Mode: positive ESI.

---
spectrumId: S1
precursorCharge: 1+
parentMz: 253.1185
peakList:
- [253.1181, 25, "precursor"]
- [207.1132, 22, "C11H15N2O2+"]
- [166.0865, 62, "C9H12NO2+"]
- [149.0607, 6]
- [120.0807, 100, "C8H10N+"]
- [60.0446, 76, "C2H6NO+"]
Result: Ser-phe, NC(CO)C(=O)NC(Cc1ccccc1)C(=O)O or a close isomer (C12H16N2O4, [M+H]+). Class: Carboxylic acids and derivatives. It comes off at 3.0 min.
Candidates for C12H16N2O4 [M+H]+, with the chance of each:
Ser-phe, NC(CO)C(=O)NC(Cc1ccccc1)C(=O)O (93%)
other (7%)

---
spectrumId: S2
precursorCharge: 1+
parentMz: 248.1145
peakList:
- [248.1141, 100, "precursor"]
- [230.1035, 24, "C11H12N5O+"]
- [218.1036, 3, "C10H12N5O+"]
- [217.0957, 9, "C10H11N5O+•"]
- [216.0877, 1, "C10H10N5O+"]
- [215.0801, 16, "C10H9N5O+•"]
- [214.0723, 3, "C10H8N5O+"]
- [203.0800, 1]
- [202.0725, 5, "C9H8N5O+"]
- [189.1011, 2]
Result: Likely formula C11H13N5O2 ([M+H]+, ion C11H14N5O2+). It comes off at 3.1 min.
Candidates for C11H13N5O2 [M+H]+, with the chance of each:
CC(CO)c1cn2c3nc[nH]c3c(=O)n(C)c2n1 (in silico) (17%)
other (83%)

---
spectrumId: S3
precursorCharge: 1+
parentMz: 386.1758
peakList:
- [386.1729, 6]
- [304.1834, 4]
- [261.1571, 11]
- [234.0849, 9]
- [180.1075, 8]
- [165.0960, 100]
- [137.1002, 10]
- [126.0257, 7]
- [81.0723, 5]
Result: Unassigned. It comes off at 4.9 min.

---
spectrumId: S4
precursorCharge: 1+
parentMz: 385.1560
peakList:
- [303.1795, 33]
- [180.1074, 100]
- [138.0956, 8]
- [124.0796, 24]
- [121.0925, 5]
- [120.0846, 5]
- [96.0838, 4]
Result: Not annotated. It comes off at 4.5 min.

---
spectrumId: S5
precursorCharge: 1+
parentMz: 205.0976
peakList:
- [188.0707, 100, "C11H10NO2+"]
- [170.0601, 6, "C11H8NO+"]
- [159.0918, 9, "C10H11N2+ tryptophan immonium"]
- [146.0602, 93, "C9H8NO+"]
- [144.0809, 20, "C10H10N+"]
- [143.0731, 5]
- [132.0809, 10, "C9H10N+ from *Cc1c[nH]c2ccccc12"]
- [118.0652, 36, "C8H8N+ from *c1c[nH]c2ccccc12"]
Result: C11H12N2O2, seen as [M+H]+. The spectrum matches Tryptophan, NC(Cc1c[nH]c2ccccc12)C(=O)O (MSI level 2). It comes off at 3.1 min.

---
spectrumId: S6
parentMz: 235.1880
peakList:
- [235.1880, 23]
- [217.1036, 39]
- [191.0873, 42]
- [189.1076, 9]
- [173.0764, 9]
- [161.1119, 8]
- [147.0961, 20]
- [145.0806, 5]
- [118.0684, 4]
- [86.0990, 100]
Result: Not annotated. It comes off at 4.3 min.

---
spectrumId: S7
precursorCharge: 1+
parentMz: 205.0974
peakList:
- [188.0706, 100, "C11H10NO2+"]
- [170.0601, 6, "C11H8NO+"]
- [159.0917, 10, "C10H11N2+ tryptophan immonium"]
- [146.0601, 87, "C9H8NO+"]
- [144.0808, 19, "C10H10N+"]
- [143.0729, 5]
- [132.0809, 10, "C9H10N+ from *Cc1c[nH]c2ccccc12"]
- [118.0651, 36, "C8H8N+ from *c1c[nH]c2ccccc12"]
Result: Putatively Tryptophan (C11H12N2O2, [M+H]+): [nH]1cc(CC(N)C(=O)O)c2ccccc12. Compound class: Indoles and derivatives. It comes off at 2.9 min.

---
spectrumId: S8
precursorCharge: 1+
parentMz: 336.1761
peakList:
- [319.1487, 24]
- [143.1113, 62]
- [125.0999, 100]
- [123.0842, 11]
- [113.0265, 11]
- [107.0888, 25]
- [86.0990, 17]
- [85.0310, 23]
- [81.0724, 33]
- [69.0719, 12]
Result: No annotation. It comes off at 4.2 min.

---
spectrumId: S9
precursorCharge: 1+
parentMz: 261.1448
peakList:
- [243.1338, 78, "C11H19N2O4+"]
- [225.1245, 7]
- [197.1285, 51, "C10H17N2O2+"]
- [132.1019, 55, "C6H14NO2+"]
- [102.0550, 18, "C4H8NO2+"]
- [86.0964, 97, "C5H12N+"]
- [84.0444, 100, "C4H6NO+"]
- [56.0497, 6, "C3H6N+"]
Result: Likely formula C11H20N2O5 ([M+H]+, ion C11H21N2O5+). It comes off at 2.9 min.
Candidates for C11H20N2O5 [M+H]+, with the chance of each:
glutamylisoleucine, CCC(C)C(NC(=O)C(N)CCC(=O)O)C(=O)O (43%)
Glu-Leu, CC(C)CC(NC(=O)C(N)CCC(=O)O)C(=O)O (3%)
gamma-Glu-Ile, CCC(C)C(NC(=O)CCC(N)C(=O)O)C(=O)O (3%)
other (51%)

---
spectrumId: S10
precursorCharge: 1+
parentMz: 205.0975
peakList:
- [188.0707, 100, "C11H10NO2+"]
- [170.0601, 7, "C11H8NO+"]
- [159.0917, 10, "C10H11N2+ tryptophan immonium"]
- [146.0601, 86, "C9H8NO+"]
- [144.0808, 20, "C10H10N+"]
- [143.0731, 5]
- [132.0809, 10, "C9H10N+ from *Cc1c[nH]c2ccccc12"]
- [118.0652, 35, "C8H8N+ from *c1c[nH]c2ccccc12"]
Result: Tryptophan, C11H12N2O2, [M+H]+, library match (level 2). SMILES NC(Cc1c[nH]c2ccccc12)C(=O)O. It comes off at 3.0 min.

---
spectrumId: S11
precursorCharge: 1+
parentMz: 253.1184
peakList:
- [253.1183, 18, "precursor"]
- [235.1079, 5, "C12H15N2O3+"]
- [207.1128, 13, "C11H15N2O2+"]
- [166.0862, 58, "C9H12NO2+"]
- [120.0808, 100, "C8H10N+"]
- [93.0696, 4]
- [60.0446, 63, "C2H6NO+"]
Result: Level 3: C12H16N2O4 | [M+H]+ | Ser-phe or isomer | OCC(N)C(=O)NC(Cc1ccccc1)C(=O)O. Compound class: Carboxylic acids and derivatives. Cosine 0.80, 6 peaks. It comes off at 3.0 min.

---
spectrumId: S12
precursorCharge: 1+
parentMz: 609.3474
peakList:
- [591.3380, 5, "C32H41F2N8O+"]
- [568.6909, 5]
- [484.2589, 15, "C28H32N6O2+•"]
- [303.1798, 49]
- [287.1478, 7]
- [180.1073, 100]
- [164.0755, 10]
- [138.0958, 11]
- [136.0801, 6]
- [124.0796, 23]
Result: Formula only (level 4): C32H42F2N8O2, [M+H]+. It comes off at 5.5 min.

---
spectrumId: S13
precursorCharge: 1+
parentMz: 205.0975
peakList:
- [188.0706, 100, "C11H10NO2+"]
- [170.0600, 7, "C11H8NO+"]
- [159.0917, 10, "C10H11N2+ tryptophan immonium"]
- [146.0601, 87, "C9H8NO+"]
- [144.0808, 19, "C10H10N+"]
- [143.0732, 4]
- [132.0808, 9, "C9H10N+ from *Cc1c[nH]c2ccccc12"]
- [118.0651, 34, "C8H8N+ from *c1c[nH]c2ccccc12"]
Result: Putatively Tryptophan (C11H12N2O2, [M+H]+): C(=O)(O)C(N)Cc1c[nH]c2ccccc12. It comes off at 3.1 min.

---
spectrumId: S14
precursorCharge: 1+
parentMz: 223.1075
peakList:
- [177.1022, 20, "C10H13N2O+"]
- [166.0862, 42, "C9H12NO2+"]
- [149.0233, 10, "C8H5O3+"]
- [120.0809, 100, "C8H10N+"]
Result: Glycyl-phenylalanine, NCC(=O)NC(Cc1ccccc1)C(=O)O or a close isomer (C11H14N2O3, [M+H]+). Class: Carboxylic acids and derivatives. It comes off at 3.0 min.
Candidates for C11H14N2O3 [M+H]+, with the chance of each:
Glycyl-phenylalanine, NCC(=O)NC(Cc1ccccc1)C(=O)O (93%)
other (7%)

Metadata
Organism: Mus musculus
Mass spectrometer: Q Exactive
Study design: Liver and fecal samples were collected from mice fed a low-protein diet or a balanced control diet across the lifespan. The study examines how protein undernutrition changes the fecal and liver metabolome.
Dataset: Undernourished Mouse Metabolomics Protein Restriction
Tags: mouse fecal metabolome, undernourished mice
